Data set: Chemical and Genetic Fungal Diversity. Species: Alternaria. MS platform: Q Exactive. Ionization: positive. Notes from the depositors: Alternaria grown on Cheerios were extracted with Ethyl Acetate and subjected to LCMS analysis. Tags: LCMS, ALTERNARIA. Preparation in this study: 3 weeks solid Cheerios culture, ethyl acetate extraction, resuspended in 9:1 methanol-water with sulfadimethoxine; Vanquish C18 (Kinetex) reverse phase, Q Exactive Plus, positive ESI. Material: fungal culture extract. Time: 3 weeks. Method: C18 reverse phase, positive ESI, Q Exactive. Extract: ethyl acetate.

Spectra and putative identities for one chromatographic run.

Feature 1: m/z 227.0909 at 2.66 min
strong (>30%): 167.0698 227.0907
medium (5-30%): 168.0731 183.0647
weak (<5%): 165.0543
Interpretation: Likely formula C11H14O5 ([M+H]+, ion C11H15O5+). (p = 0.91).
Fragment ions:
167.0698 C9H11O3+ (loss of C2H4O2)
183.0647 C9H11O4+ (loss of C2H4O)
227.0907 C11H15O5+ (precursor)

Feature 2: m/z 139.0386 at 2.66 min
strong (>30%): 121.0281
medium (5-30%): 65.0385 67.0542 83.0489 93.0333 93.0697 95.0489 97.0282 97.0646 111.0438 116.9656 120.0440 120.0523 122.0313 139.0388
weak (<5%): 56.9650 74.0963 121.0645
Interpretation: The ion is C7H7O3+. (p = 1.00).
Fragment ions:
65.0385 C5H5+ (loss of C2H2O3)
67.0542 C5H7+ (loss of C2O3)
83.0489 C5H7O+ (loss of C2O2)
93.0333 C6H5O+ (loss of CH2O2)
95.0489 C6H7O+ (loss of CO2)
97.0282 C5H5O2+ (loss of C2H2O)
111.0438 C6H7O2+ (loss of CO)
121.0281 C7H5O2+ (loss of H2O)
139.0388 C7H7O3+ (precursor)

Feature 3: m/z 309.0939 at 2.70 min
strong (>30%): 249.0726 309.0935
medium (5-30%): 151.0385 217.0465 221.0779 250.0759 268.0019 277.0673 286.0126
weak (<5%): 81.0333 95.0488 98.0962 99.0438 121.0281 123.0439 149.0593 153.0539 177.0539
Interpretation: Likely formula C13H18O7 ([M+Na]+, ion C13H18NaO7+). (p = 0.98).
Fragment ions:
81.0333 C5H5O+
95.0488 C6H7O+
121.0281 C7H5O2+
123.0439 C7H7O2+
151.0385 C8H7O3+
177.0539 C10H9O3+
217.0465 C10H10NaO4+ (loss of C3H8O3)
221.0779 C10H14NaO4+ (loss of C3H4O3)
249.0726 C11H14NaO5+ (loss of C2H4O2)
277.0673 C12H14NaO6+ (loss of CH4O)
309.0935 C13H18NaO7+ (precursor)

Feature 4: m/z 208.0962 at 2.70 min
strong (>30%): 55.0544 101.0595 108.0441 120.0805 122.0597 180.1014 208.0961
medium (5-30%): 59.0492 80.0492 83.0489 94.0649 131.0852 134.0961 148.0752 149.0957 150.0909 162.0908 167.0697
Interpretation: The ion is C11H14NO3+. (p = 0.99).
Fragment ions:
55.0544 C4H7+
59.0492 C3H7O+
80.0492 C5H6N+
83.0489 C5H7O+
94.0649 C6H8N+
101.0595 C5H9O2+
108.0441 C6H6NO+
120.0805 C8H10N+ (loss of C3H4O3)
122.0597 C7H8NO+ (loss of C4H6O2)
131.0852 C10H11+ (loss of CH3NO3)
134.0961 C9H12N+ (loss of C2H2O3)
148.0752 C9H10NO+ (loss of C2H4O2)
149.0957 C10H13O+ (loss of CHNO2)
150.0909 C9H12NO+ (loss of C2H2O2)
162.0908 C10H12NO+ (loss of CH2O2)
167.0697 C9H11O3+ (loss of C2H3N)
180.1014 C10H14NO2+ (loss of CO)
208.0961 C11H14NO3+ (precursor)
Candidates, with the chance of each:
0.06 5-[2-formyl-5-(hydroxymethyl)pyrrol-1-yl]pentanoic acid, O=Cc1ccc(CO)n1CCCCC(=O)O as [M+H-H2O]+ (in silico)
0.06 CC(C)C1C(=O)OCc2ccc(C=O)n21 as [M+H]+
0.03 CC(CC(=O)O)Cn1c(C=O)ccc1CO as [M+H-H2O]+ (in silico)
0.85 something else

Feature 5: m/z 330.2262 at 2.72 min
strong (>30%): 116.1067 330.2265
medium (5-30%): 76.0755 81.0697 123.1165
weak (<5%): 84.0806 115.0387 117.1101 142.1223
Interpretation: Likely formula C17H31NO5 ([M+H]+, ion C17H32NO5+). (p = 0.97).
Fragment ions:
76.0755 C3H10NO+
81.0697 C6H9+
84.0806 C5H10N+
115.0387 C5H7O3+
116.1067 C6H14NO+
123.1165 C9H15+
330.2265 C17H32NO5+ (precursor)
Candidates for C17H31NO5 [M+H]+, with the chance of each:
0.09 COCCN1C(C)(C)CC(OC(=O)CCCC(=O)O)CC1(C)C (in silico)
0.06 COCCN1C(C)(C)CC(OC(=O)CCC(=O)OC)CC1(C)C (in silico)
0.85 something else

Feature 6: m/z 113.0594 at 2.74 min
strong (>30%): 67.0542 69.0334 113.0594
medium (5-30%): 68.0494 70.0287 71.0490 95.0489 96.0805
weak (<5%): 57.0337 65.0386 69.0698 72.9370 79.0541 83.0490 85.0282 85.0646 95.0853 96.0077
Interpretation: The ion is C6H9O2+. (p = 1.00).
Fragment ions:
57.0337 C3H5O+ (loss of C3H4O)
65.0386 C5H5+ (loss of CH4O2)
67.0542 C5H7+ (loss of CH2O2)
69.0334 C4H5O+ (loss of C2H4O)
69.0698 C5H9+ (loss of CO2)
71.0490 C4H7O+ (loss of C2H2O)
83.0490 C5H7O+ (loss of CH2O)
85.0282 C4H5O2+ (loss of C2H4)
85.0646 C5H9O+ (loss of CO)
95.0489 C6H7O+ (loss of H2O)
113.0594 C6H9O2+ (precursor)

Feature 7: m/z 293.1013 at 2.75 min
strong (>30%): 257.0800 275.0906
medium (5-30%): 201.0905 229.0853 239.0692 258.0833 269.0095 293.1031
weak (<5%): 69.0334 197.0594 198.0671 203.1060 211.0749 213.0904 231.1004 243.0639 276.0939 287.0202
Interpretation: C15H16O6, seen as [M+H]+. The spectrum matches Altenuene, COc1cc(O)c2c(c1)C1=CC(O)C(O)CC1(C)OC2=O (MSI level 2). Stereochemistry is not determined.
Fragment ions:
69.0334 C4H5O+
197.0594 C13H9O2+ (loss of C2H8O4)
201.0905 C13H13O2+ (loss of C2H4O4)
203.1060 C13H15O2+ (loss of C2H2O4)
211.0749 C14H11O2+ (loss of CH6O4)
213.0904 C14H13O2+ (loss of CH4O4)
229.0853 C14H13O3+ (loss of CH2O2 + H2O)
231.1004 C14H15O3+ (loss of CH2O3)
239.0692 C15H11O3+ (loss of 3 H2O)
257.0800 C15H13O4+ (loss of 2 H2O)
275.0906 C15H15O5+ (loss of H2O)
293.1031 C15H17O6+ (precursor)

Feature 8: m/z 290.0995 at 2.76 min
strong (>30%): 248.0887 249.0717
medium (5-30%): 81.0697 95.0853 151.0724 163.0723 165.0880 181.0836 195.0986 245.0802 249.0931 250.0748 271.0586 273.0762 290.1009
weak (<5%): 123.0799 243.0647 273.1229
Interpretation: The ion is C13H17NNaO5+. Another ion of the same compound would help confirm this. (p = 0.90).
Fragment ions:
81.0697 C6H9+
95.0853 C7H11+
123.0799 C8H11O+
151.0724 C7H12NaO2+
163.0723 C8H12NaO2+
165.0880 C8H14NaO2+
181.0836 C8H14NaO3+
248.0887 C11H15NNaO4+ (loss of C2H2O)
249.0717 C11H14NaO5+ (loss of C2H3N)
290.1009 C13H17NNaO5+ (precursor)

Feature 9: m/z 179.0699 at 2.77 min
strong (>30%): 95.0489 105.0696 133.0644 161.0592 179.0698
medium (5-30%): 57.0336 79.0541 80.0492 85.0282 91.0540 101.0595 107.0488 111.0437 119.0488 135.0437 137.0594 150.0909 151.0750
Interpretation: Likely formula C10H10O3 ([M+H]+, ion C10H11O3+). (p = 0.85).
Fragment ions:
57.0336 C3H5O+
79.0541 C6H7+
85.0282 C4H5O2+ (loss of C6H6O)
91.0540 C7H7+ (loss of C3H4O3)
95.0489 C6H7O+ (loss of C4H4O2)
105.0696 C8H9+ (loss of C2H2O3)
107.0488 C7H7O+ (loss of C3H4O2)
111.0437 C6H7O2+ (loss of C4H4O)
119.0488 C8H7O+ (loss of C2H4O2)
133.0644 C9H9O+ (loss of CH2O2)
135.0437 C8H7O2+ (loss of C2H4O)
137.0594 C8H9O2+ (loss of C2H2O)
151.0750 C9H11O2+ (loss of CO)
161.0592 C10H9O2+ (loss of H2O)
179.0698 C10H11O3+ (precursor)

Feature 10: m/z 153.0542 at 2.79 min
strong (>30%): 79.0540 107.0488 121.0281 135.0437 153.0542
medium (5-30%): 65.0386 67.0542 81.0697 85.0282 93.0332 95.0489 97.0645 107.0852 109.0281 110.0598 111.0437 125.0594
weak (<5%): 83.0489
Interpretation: The ion is C8H9O3+. (p = 1.00).
Fragment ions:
65.0386 C5H5+ (loss of C3H4O3)
67.0542 C5H7+ (loss of C3H2O3)
79.0540 C6H7+ (loss of C2H2O3)
81.0697 C6H9+ (loss of C2O3)
83.0489 C5H7O+ (loss of C3H2O2)
85.0282 C4H5O2+ (loss of C4H4O)
93.0332 C6H5O+ (loss of C2H4O2)
95.0489 C6H7O+ (loss of C2H2O2)
97.0645 C6H9O+ (loss of C2O2)
107.0488 C7H7O+ (loss of CH2O2)
109.0281 C6H5O2+ (loss of C2H4O)
111.0437 C6H7O2+ (loss of C2H2O)
121.0281 C7H5O2+ (loss of CH4O)
125.0594 C7H9O2+ (loss of CO)
135.0437 C8H7O2+ (loss of H2O)
153.0542 C8H9O3+ (precursor)

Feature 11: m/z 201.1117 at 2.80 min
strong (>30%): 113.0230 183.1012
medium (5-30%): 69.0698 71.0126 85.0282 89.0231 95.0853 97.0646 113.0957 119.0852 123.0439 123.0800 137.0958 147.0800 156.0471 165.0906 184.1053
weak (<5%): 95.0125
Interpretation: The ion is C10H17O4+. (p = 1.00).
Fragment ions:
69.0698 C5H9+
71.0126 C3H3O2+
85.0282 C4H5O2+
89.0231 C3H5O3+
95.0125 C5H3O2+
95.0853 C7H11+
97.0646 C6H9O+
113.0230 C5H5O3+ (loss of C5H12O)
113.0957 C7H13O+ (loss of C3H4O3)
119.0852 C9H11+ (loss of CH6O4)
123.0439 C7H7O2+ (loss of C3H10O2)
123.0800 C8H11O+ (loss of C2H6O3)
137.0958 C9H13O+ (loss of CH2O2 + H2O)
147.0800 C10H11O+ (loss of 3 H2O)
165.0906 C10H13O2+ (loss of 2 H2O)
183.1012 C10H15O3+ (loss of H2O)

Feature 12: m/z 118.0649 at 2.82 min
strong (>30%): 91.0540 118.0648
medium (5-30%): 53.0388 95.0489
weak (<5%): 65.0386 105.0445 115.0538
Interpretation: The ion is C8H8N+. (p = 1.00).
Fragment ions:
53.0388 C4H5+ (loss of C4H3N)
91.0540 C7H7+ (loss of HCN)
118.0648 C8H8N+ (precursor)

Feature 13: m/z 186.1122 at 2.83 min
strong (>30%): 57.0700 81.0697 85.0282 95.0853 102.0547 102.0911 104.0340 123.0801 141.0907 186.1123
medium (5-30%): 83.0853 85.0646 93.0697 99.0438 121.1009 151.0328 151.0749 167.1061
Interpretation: The ion is C9H16NO3+. (p = 0.93).
Fragment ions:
57.0700 C4H9+
81.0697 C6H9+
83.0853 C6H11+
85.0282 C4H5O2+
85.0646 C5H9O+
93.0697 C7H9+ (loss of C2H7NO3)
95.0853 C7H11+ (loss of C2H5NO3)
99.0438 C5H7O2+ (loss of C4H9NO)
102.0547 C4H8NO2+ (loss of C5H8O)
102.0911 C5H12NO+ (loss of C4H4O2)
104.0340 C3H6NO3+ (loss of C6H10)
123.0801 C8H11O+ (loss of CH5NO2)
141.0907 C8H13O2+ (loss of CH3NO)
151.0749 C9H11O2+ (loss of H2O + NH3)
186.1123 C9H16NO3+ (precursor)

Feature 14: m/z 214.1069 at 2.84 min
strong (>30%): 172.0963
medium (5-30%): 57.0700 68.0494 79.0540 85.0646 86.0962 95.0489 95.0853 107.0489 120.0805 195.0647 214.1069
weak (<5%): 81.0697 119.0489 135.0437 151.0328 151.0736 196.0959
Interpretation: The ion is C10H16NO4+. (p = 1.00).
Fragment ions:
57.0700 C4H9+
79.0540 C6H7+
81.0697 C6H9+
85.0646 C5H9O+
95.0489 C6H7O+
95.0853 C7H11+
107.0489 C7H7O+
119.0489 C8H7O+ (loss of C2H9NO3)
135.0437 C8H7O2+ (loss of C2H9NO2)
172.0963 C8H14NO3+ (loss of C2H2O)
196.0959 C10H14NO3+ (loss of H2O)
214.1069 C10H16NO4+ (precursor)

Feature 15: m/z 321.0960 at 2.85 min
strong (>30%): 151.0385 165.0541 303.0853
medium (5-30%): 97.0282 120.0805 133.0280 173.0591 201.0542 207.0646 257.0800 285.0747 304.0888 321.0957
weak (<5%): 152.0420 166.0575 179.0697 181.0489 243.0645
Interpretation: Tentative composition C16H17O7+. (p = 0.88).
Fragment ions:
97.0282 C5H5O2+
133.0280 C8H5O2+
151.0385 C8H7O3+
165.0541 C9H9O3+
173.0591 C11H9O2+
179.0697 C10H11O3+
181.0489 C9H9O4+
201.0542 C12H9O3+
207.0646 C11H11O4+
243.0645 C14H11O4+ (loss of C2H6O3)
257.0800 C15H13O4+ (loss of CH2O2 + H2O)
285.0747 C16H13O5+ (loss of 2 H2O)
303.0853 C16H15O6+ (loss of H2O)
321.0957 C16H17O7+ (precursor)

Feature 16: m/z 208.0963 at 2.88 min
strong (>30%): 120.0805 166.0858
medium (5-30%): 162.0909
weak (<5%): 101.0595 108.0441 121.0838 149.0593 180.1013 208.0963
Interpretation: N-acetylphenylalanine, C11H13NO3, [M+H]+, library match (level 2). SMILES O=C(C)NC(Cc1ccccc1)C(=O)O.
Fragment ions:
120.0805 C8H10N+ phenylalanine immonium
149.0593 C9H9O2+ from *C(Cc1ccccc1)C(=O)O
162.0909 C10H12NO+ (loss of CH2O2)
166.0858 C9H12NO2+ (loss of C2H2O)
208.0963 C11H14NO3+ (precursor)

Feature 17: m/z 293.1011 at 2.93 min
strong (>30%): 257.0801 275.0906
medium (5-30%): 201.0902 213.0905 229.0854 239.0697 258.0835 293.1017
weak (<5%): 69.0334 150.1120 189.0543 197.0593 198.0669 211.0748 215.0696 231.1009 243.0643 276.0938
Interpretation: Formula C15H16O6, ion [M+H]+. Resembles Altenuene (C1C(O)C(O)C=C2c3cc(OC)cc(O)c3C(=O)OC12C) but not peak for peak; possibly an isomer.
Fragment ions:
69.0334 C4H5O+
197.0593 C13H9O2+ (loss of C2H8O4)
201.0902 C13H13O2+ (loss of C2H4O4)
211.0748 C14H11O2+ (loss of CH6O4)
213.0905 C14H13O2+ (loss of CH4O4)
215.0696 C13H11O3+ (loss of C2H6O3)
229.0854 C14H13O3+ (loss of CH2O2 + H2O)
231.1009 C14H15O3+ (loss of CH2O3)
239.0697 C15H11O3+ (loss of 3 H2O)
257.0801 C15H13O4+ (loss of 2 H2O)
275.0906 C15H15O5+ (loss of H2O)
293.1017 C15H17O6+ (precursor)

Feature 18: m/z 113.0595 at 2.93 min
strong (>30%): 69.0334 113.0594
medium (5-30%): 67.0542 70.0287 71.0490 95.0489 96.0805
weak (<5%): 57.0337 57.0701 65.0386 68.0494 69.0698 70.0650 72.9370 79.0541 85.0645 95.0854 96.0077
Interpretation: The ion is C6H9O2+. May be an in-source fragment. (p = 1.00).
Fragment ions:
57.0337 C3H5O+ (loss of C3H4O)
67.0542 C5H7+ (loss of CH2O2)
69.0334 C4H5O+ (loss of C2H4O)
69.0698 C5H9+ (loss of CO2)
71.0490 C4H7O+ (loss of C2H2O)
85.0645 C5H9O+ (loss of CO)
95.0489 C6H7O+ (loss of H2O)
113.0594 C6H9O2+ (precursor)

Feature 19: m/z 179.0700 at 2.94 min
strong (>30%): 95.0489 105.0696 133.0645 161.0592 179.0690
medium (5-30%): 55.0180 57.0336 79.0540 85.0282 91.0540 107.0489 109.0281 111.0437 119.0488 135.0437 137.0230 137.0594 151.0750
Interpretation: The ion is C10H11O3+. (p = 1.00).
Fragment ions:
55.0180 C3H3O+
57.0336 C3H5O+
79.0540 C6H7+
85.0282 C4H5O2+ (loss of C6H6O)
91.0540 C7H7+ (loss of C3H4O3)
95.0489 C6H7O+ (loss of C4H4O2)
105.0696 C8H9+ (loss of C2H2O3)
107.0489 C7H7O+ (loss of C3H4O2)
109.0281 C6H5O2+ (loss of C4H6O)
111.0437 C6H7O2+ (loss of C4H4O)
119.0488 C8H7O+ (loss of C2H4O2)
133.0645 C9H9O+ (loss of CH2O2)
135.0437 C8H7O2+ (loss of C2H4O)
137.0230 C7H5O3+ (loss of C3H6)
137.0594 C8H9O2+ (loss of C2H2O)
151.0750 C9H11O2+ (loss of CO)
161.0592 C10H9O2+ (loss of H2O)
179.0690 C10H11O3+ (precursor)

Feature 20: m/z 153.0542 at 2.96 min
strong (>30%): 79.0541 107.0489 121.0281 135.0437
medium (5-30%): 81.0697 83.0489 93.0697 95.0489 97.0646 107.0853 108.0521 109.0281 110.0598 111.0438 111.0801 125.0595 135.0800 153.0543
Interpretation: The ion is C8H9O3+. (p = 1.00).
Fragment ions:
79.0541 C6H7+ (loss of C2H2O3)
81.0697 C6H9+ (loss of C2O3)
83.0489 C5H7O+ (loss of C3H2O2)
95.0489 C6H7O+ (loss of C2H2O2)
97.0646 C6H9O+ (loss of C2O2)
107.0489 C7H7O+ (loss of CH2O2)
109.0281 C6H5O2+ (loss of C2H4O)
111.0438 C6H7O2+ (loss of C2H2O)
121.0281 C7H5O2+ (loss of CH4O)
125.0595 C7H9O2+ (loss of CO)
135.0437 C8H7O2+ (loss of H2O)
153.0543 C8H9O3+ (precursor)

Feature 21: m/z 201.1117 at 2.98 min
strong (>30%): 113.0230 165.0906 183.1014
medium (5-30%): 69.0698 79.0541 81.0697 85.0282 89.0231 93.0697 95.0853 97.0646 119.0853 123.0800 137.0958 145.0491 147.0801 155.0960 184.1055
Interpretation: The ion is C10H17O4+. (p = 1.00).
Fragment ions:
69.0698 C5H9+
79.0541 C6H7+
81.0697 C6H9+
85.0282 C4H5O2+
89.0231 C3H5O3+
93.0697 C7H9+
95.0853 C7H11+
97.0646 C6H9O+
113.0230 C5H5O3+ (loss of C5H12O)
119.0853 C9H11+ (loss of CH6O4)
123.0800 C8H11O+ (loss of C2H6O3)
137.0958 C9H13O+ (loss of CH2O2 + H2O)
145.0491 C6H9O4+ (loss of C4H8)
147.0801 C10H11O+ (loss of 3 H2O)
165.0906 C10H13O2+ (loss of 2 H2O)
183.1014 C10H15O3+ (loss of H2O)

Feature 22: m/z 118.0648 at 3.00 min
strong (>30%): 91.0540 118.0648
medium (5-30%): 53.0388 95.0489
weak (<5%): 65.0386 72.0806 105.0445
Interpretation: The ion is C8H8N+. (p = 1.00).
Fragment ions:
53.0388 C4H5+ (loss of C4H3N)
65.0386 C5H5+ (loss of C3H3N)
91.0540 C7H7+ (loss of HCN)
118.0648 C8H8N+ (precursor)

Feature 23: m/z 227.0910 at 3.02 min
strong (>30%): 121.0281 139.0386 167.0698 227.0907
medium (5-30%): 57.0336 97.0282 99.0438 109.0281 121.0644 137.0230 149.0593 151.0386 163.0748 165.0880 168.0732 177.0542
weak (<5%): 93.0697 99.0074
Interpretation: Likely formula C11H14O5 ([M+H]+, ion C11H15O5+). (p = 0.83).
Fragment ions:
57.0336 C3H5O+
97.0282 C5H5O2+
99.0074 C4H3O3+
99.0438 C5H7O2+
109.0281 C6H5O2+
121.0281 C7H5O2+
121.0644 C8H9O+
137.0230 C7H5O3+ (loss of C4H10O2)
139.0386 C7H7O3+ (loss of C4H8O2)
149.0593 C9H9O2+ (loss of C2H6O3)
151.0386 C8H7O3+ (loss of C3H8O2)
163.0748 C10H11O2+ (loss of CH2O2 + H2O)
167.0698 C9H11O3+ (loss of C2H4O2)
177.0542 C10H9O3+ (loss of CH6O2)
227.0907 C11H15O5+ (precursor)
Candidates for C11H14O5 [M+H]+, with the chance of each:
0.20 Sarracenin, COC(=O)C1=COC2OC3CC1C2C(C)O3
0.06 COC(=O)C1=COC2OC3OC(C)CC2C13
0.03 (2'-oxodelitpyrone A, CCC(=O)C(O)c1c(OC)cc(=O)oc1C
0.71 something else

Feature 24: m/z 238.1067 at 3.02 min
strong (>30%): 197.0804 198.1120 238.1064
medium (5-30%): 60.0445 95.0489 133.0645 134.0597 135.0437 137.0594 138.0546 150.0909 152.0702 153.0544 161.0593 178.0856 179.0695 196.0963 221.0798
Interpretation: The ion is C12H16NO4+. (p = 0.99).
Fragment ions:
60.0445 C2H6NO+
95.0489 C6H7O+
133.0645 C9H9O+
134.0597 C8H8NO+
135.0437 C8H7O2+
137.0594 C8H9O2+
138.0546 C7H8NO2+
150.0909 C9H12NO+ (loss of C3H4O3)
152.0702 C8H10NO2+ (loss of C4H6O2)
153.0544 C8H9O3+ (loss of C4H7NO)
161.0593 C10H9O2+ (loss of C2H7NO2)
178.0856 C10H12NO2+ (loss of C2H4O2)
179.0695 C10H11O3+ (loss of C2H5NO)
196.0963 C10H14NO3+ (loss of C2H2O)
197.0804 C10H13O4+ (loss of C2H3N)
221.0798 C12H13O4+ (loss of NH3)
238.1064 C12H16NO4+ (precursor)

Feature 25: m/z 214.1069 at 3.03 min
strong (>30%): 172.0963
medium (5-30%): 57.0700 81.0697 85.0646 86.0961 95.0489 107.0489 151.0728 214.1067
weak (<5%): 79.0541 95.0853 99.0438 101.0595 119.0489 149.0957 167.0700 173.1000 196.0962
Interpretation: The ion is C10H16NO4+. (p = 1.00).
Fragment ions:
57.0700 C4H9+
81.0697 C6H9+
85.0646 C5H9O+
86.0961 C5H12N+
95.0489 C6H7O+
95.0853 C7H11+
101.0595 C5H9O2+
107.0489 C7H7O+
119.0489 C8H7O+ (loss of C2H9NO3)
167.0700 C9H11O3+ (loss of CH5NO)
172.0963 C8H14NO3+ (loss of C2H2O)
196.0962 C10H14NO3+ (loss of H2O)
214.1067 C10H16NO4+ (precursor)

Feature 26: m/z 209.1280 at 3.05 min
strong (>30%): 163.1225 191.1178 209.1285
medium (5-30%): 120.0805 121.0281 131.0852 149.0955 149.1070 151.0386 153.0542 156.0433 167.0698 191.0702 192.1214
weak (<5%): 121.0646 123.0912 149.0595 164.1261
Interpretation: The ion is C11H17N2O2+. (p = 0.99).
Fragment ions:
120.0805 C8H10N+ (loss of C3H7NO2)
121.0281 C7H5O2+ (loss of C4H12N2)
121.0646 C8H9O+ (loss of C3H8N2O)
123.0912 C7H11N2+ (loss of C4H6O2)
131.0852 C10H11+ (loss of CH6N2O2)
149.0595 C9H9O2+ (loss of C2H8N2)
149.0955 C10H13O+ (loss of CH4N2O)
149.1070 C9H13N2+ (loss of C2H4O2)
163.1225 C10H15N2+ (loss of CH2O2)
191.1178 C11H15N2O+ (loss of H2O)
209.1285 C11H17N2O2+ (precursor)

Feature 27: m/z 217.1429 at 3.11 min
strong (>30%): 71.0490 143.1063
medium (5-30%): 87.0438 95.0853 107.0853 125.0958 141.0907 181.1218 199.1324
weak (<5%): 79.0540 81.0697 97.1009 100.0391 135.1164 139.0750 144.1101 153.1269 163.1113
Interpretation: Likely formula C11H20O4 ([M+H]+, ion C11H21O4+). (p = 0.93).
Fragment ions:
71.0490 C4H7O+
81.0697 C6H9+
87.0438 C4H7O2+
95.0853 C7H11+
107.0853 C8H11+
125.0958 C8H13O+ (loss of C3H8O3)
141.0907 C8H13O2+ (loss of C3H8O2)
143.1063 C8H15O2+ (loss of C3H6O2)
153.1269 C10H17O+ (loss of CH2O2 + H2O)
181.1218 C11H17O2+ (loss of 2 H2O)
199.1324 C11H19O3+ (loss of H2O)

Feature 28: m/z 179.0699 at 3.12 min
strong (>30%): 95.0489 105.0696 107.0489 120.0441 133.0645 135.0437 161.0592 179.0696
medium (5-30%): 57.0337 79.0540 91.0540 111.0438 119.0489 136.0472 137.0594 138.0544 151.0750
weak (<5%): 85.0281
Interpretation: Likely formula C10H10O3 ([M+H]+, ion C10H11O3+). (p = 0.88).
Fragment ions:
57.0337 C3H5O+
79.0540 C6H7+
85.0281 C4H5O2+ (loss of C6H6O)
91.0540 C7H7+ (loss of C3H4O3)
95.0489 C6H7O+ (loss of C4H4O2)
105.0696 C8H9+ (loss of C2H2O3)
107.0489 C7H7O+ (loss of C3H4O2)
111.0438 C6H7O2+ (loss of C4H4O)
119.0489 C8H7O+ (loss of C2H4O2)
133.0645 C9H9O+ (loss of CH2O2)
135.0437 C8H7O2+ (loss of C2H4O)
137.0594 C8H9O2+ (loss of C2H2O)
151.0750 C9H11O2+ (loss of CO)
161.0592 C10H9O2+ (loss of H2O)
179.0696 C10H11O3+ (precursor)
Candidates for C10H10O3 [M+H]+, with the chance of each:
0.12 3-methyl-3,4-dihydro-1H-isochromene-5,8-dione, CC1CC2=C(CO1)C(=O)C=CC2=O
0.88 something else

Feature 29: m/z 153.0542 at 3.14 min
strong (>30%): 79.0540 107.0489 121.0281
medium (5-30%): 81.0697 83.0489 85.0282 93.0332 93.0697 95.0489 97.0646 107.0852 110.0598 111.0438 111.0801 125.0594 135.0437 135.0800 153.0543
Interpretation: The ion is C8H9O3+. (p = 1.00).
Fragment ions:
79.0540 C6H7+ (loss of C2H2O3)
81.0697 C6H9+ (loss of C2O3)
83.0489 C5H7O+ (loss of C3H2O2)
85.0282 C4H5O2+ (loss of C4H4O)
93.0332 C6H5O+ (loss of C2H4O2)
95.0489 C6H7O+ (loss of C2H2O2)
97.0646 C6H9O+ (loss of C2O2)
107.0489 C7H7O+ (loss of CH2O2)
111.0438 C6H7O2+ (loss of C2H2O)
121.0281 C7H5O2+ (loss of CH4O)
125.0594 C7H9O2+ (loss of CO)
135.0437 C8H7O2+ (loss of H2O)
153.0543 C8H9O3+ (precursor)
